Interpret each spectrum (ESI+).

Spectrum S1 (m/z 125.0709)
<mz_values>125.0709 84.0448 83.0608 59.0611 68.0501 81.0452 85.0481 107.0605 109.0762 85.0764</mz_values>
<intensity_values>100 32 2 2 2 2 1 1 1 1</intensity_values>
<ann>"C6H9N2O+ precursor" "C4H6NO+" "C4H7N2+" "C2H7N2+" "C4H6N+" "C4H5N2+" "" "C6H7N2+" "" ""</ann>
Result: Composition C6H9N2O+; not identified further. RT = 8.2 min

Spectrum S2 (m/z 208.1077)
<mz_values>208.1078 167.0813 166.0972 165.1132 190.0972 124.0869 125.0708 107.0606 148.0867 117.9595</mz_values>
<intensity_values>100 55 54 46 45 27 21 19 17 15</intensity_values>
<ann>"C10H14N3O2+ precursor" "C8H11N2O2+" "C8H12N3O+" "" "C10H12N3O+" "C6H10N3+" "C6H9N2O+" "C6H7N2+" "C8H10N3+" ""</ann>
Result: Composition C10H14N3O2+; not identified further. RT = 8.3 min

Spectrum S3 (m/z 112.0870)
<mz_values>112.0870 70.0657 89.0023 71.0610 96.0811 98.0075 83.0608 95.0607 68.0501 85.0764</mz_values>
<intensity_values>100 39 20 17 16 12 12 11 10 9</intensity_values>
<ann>"C5H10N3+ precursor" "C4H8N+" "" "C3H7N2+" "" "" "C4H7N2+" "C5H7N2+" "C4H6N+" "C4H9N2+"</ann>
Result: Composition C5H10N3+; not identified further. RT = 8.2 min

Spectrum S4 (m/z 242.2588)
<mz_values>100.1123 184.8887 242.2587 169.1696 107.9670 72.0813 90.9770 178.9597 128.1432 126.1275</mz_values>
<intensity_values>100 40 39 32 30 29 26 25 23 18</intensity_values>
<ann>"C6H14N+" "" "C14H32N3+ precursor" "C10H21N2+" "" "C4H10N+" "" "" "C8H18N+" "C8H16N+"</ann>
Result: Composition C14H32N3+; not identified further. Another ion of the same compound would help confirm this. RT = 8.2 min

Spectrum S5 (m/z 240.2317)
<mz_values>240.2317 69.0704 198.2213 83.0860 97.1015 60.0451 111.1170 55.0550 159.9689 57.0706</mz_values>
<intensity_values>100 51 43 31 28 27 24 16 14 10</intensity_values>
<ann>"C15H30NO+ precursor" "C5H9+" "C13H28N+" "C6H11+" "C7H13+" "C2H6NO+" "C8H15+" "C4H7+" "" "C4H9+"</ann>
Result: Composition C15H30NO+; not identified further. RT = 8.3 min

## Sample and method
Species: Homo sapiens
Mass spectrometer: Q Exactive
Study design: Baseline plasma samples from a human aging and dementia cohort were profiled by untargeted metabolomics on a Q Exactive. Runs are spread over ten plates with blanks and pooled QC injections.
Material: blood plasma
Data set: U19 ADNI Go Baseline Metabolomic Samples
